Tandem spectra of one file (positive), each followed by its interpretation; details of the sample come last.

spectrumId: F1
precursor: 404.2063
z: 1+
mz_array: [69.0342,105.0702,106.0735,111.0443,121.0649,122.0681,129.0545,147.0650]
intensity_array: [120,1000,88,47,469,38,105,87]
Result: Likely formula C22H26O6 ([M+NH4]+, ion C22H30NO6+). RT = 284 s.
Chance of each structure for C22H26O6 [M+NH4]+: Cc1ccc(C2OC3COC(c4ccc(C)cc4)OC3C(C(O)CO)O2)cc1 47%; Cc1ccc(C2OCC(C(O)C(O)C3COC(c4ccc(C)cc4)O3)O2)cc1 9%; Cc1ccccc1C1OC2COC(c3ccccc3C)OC2C(C(O)CO)O1 4%; Cc1ccc(C2OCC(C3OC(c4ccc(C)cc4)OC3C(O)CO)O2)cc1 3%; something else 37%
Peak formulas, by exact mass: m/z 147.0650 C6H11O4+; m/z 129.0545 C6H9O3+; m/z 121.0649 C8H9O+; m/z 111.0443 C6H7O2+; m/z 105.0702 C8H9+; m/z 69.0342 C4H5O+

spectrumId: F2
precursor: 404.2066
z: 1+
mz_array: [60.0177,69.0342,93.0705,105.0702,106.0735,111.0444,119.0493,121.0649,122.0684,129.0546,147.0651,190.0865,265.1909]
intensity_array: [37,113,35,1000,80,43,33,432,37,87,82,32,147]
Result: The ion is C22H30NO6+. RT = 291 s.
Peak formulas, by exact mass: m/z 147.0651 C6H11O4+; m/z 129.0546 C6H9O3+; m/z 121.0649 C8H9O+; m/z 111.0444 C6H7O2+; m/z 105.0702 C8H9+; m/z 69.0342 C4H5O+

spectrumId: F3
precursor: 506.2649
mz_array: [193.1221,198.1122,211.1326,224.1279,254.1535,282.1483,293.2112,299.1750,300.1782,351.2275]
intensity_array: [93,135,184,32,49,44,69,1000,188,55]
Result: Unknown. RT = 297 s

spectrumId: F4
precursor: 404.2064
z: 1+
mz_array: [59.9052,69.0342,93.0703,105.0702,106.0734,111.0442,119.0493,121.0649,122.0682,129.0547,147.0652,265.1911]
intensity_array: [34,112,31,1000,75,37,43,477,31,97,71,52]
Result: Likely formula C22H26O6 ([M+NH4]+, ion C22H30NO6+). RT = 287 s.
Chance of each structure for C22H26O6 [M+NH4]+: Cc1ccc(C2OC3COC(c4ccc(C)cc4)OC3C(C(O)CO)O2)cc1 47%; Cc1ccc(C2OCC(C(O)C(O)C3COC(c4ccc(C)cc4)O3)O2)cc1 9%; Cc1ccccc1C1OC2COC(c3ccccc3C)OC2C(C(O)CO)O1 4%; Cc1ccc(C2OCC(C3OC(c4ccc(C)cc4)OC3C(O)CO)O2)cc1 3%; something else 37%
Peak formulas, by exact mass: m/z 147.0652 C6H11O4+; m/z 129.0547 C6H9O3+; m/z 121.0649 C8H9O+; m/z 119.0493 C8H7O+; m/z 105.0702 C8H9+; m/z 69.0342 C4H5O+

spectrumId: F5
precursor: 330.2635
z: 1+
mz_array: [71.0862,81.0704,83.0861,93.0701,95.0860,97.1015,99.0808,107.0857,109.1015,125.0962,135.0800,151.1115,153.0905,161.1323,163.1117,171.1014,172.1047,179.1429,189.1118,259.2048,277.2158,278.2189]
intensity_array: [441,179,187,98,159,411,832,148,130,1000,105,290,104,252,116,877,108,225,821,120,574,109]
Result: Likely formula C18H32O4 ([M+NH4]+, ion C18H36NO4+). Likely class: Fatty Acyls. RT = 299 s.
Peak formulas, by exact mass: m/z 189.1118 C9H17O4+; m/z 179.1429 C12H19O+; m/z 171.1014 C9H15O3+; m/z 163.1117 C11H15O+; m/z 161.1323 C12H17+; m/z 153.0905 C9H13O2+; m/z 151.1115 C10H15O+; m/z 135.0800 C9H11O+; m/z 125.0962 C8H13O+; m/z 109.1015 C8H13+; m/z 107.0857 C8H11+; m/z 99.0808 C6H11O+; m/z 97.1015 C7H13+; m/z 95.0860 C7H11+; m/z 93.0701 C7H9+; m/z 83.0861 C6H11+; m/z 81.0704 C6H9+; m/z 71.0862 C5H11+

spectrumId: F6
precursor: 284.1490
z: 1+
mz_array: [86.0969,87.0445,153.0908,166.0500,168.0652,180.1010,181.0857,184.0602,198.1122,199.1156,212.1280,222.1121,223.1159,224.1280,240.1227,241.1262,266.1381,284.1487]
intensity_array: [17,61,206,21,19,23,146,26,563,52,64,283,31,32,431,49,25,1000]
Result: Likely formula C14H21NO5 ([M+H]+, ion C14H22NO5+). RT = 299 s.
Peak formulas, by exact mass: m/z 284.1487 C14H22NO5+ precursor; m/z 240.1227 C12H18NO4+ loss of C2H4O; m/z 224.1280 C12H18NO3+ loss of C2H4O2; m/z 222.1121 C12H16NO3+ loss of C2H6O2; m/z 212.1280 C11H18NO3+ loss of C3H4O2; m/z 198.1122 C10H16NO3+ loss of C4H6O2; m/z 184.0602 C8H10NO4+; m/z 181.0857 C10H13O3+; m/z 153.0908 C9H13O2+; m/z 87.0445 C4H7O2+

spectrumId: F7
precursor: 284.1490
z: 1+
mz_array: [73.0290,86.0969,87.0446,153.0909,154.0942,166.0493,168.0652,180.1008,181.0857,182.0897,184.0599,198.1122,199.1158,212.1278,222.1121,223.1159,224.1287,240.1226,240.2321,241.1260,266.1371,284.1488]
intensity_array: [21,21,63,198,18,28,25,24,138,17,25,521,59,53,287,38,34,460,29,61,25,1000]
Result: Likely formula C14H21NO5 ([M+H]+, ion C14H22NO5+). RT = 289 s.
Peak formulas, by exact mass: m/z 284.1488 C14H22NO5+ precursor; m/z 240.1226 C12H18NO4+ loss of C2H4O; m/z 224.1287 C12H18NO3+ loss of C2H4O2; m/z 222.1121 C12H16NO3+ loss of C2H6O2; m/z 212.1278 C11H18NO3+ loss of C3H4O2; m/z 198.1122 C10H16NO3+ loss of C4H6O2; m/z 184.0599 C8H10NO4+; m/z 181.0857 C10H13O3+; m/z 168.0652 C8H10NO3+; m/z 166.0493 C8H8NO3+; m/z 153.0909 C9H13O2+; m/z 87.0446 C4H7O2+; m/z 86.0969 C5H12N+

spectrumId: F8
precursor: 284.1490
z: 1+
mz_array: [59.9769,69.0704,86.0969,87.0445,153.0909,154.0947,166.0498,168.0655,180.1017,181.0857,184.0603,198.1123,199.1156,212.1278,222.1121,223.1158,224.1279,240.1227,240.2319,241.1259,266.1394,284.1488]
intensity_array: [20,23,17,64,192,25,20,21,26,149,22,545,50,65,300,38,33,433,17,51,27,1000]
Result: Likely formula C14H21NO5 ([M+H]+, ion C14H22NO5+). RT = 293 s.
Peak formulas, by exact mass: m/z 284.1488 C14H22NO5+ precursor; m/z 266.1394 C14H20NO4+ loss of H2O; m/z 240.1227 C12H18NO4+ loss of C2H4O; m/z 224.1279 C12H18NO3+ loss of C2H4O2; m/z 222.1121 C12H16NO3+ loss of C2H6O2; m/z 212.1278 C11H18NO3+ loss of C3H4O2; m/z 198.1123 C10H16NO3+ loss of C4H6O2; m/z 184.0603 C8H10NO4+; m/z 181.0857 C10H13O3+; m/z 180.1017 C10H14NO2+; m/z 153.0909 C9H13O2+; m/z 87.0445 C4H7O2+; m/z 69.0704 C5H9+

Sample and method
Listed for the study as a whole: Alternaria sp. CIGOM4, Penicillium echinulatum CONTIG4, Biatriospora sp. CIGOM2, Penicillium sp. CIGOM10
Acquired on: Q Exactive Plus
Material: fungal solid rice culture extract
Extract: methanol-chloroform 1:1, defatted with hexane
Project: SELECTED DEEP SEA SEDIMENT FUNGI CIGOM 20211012
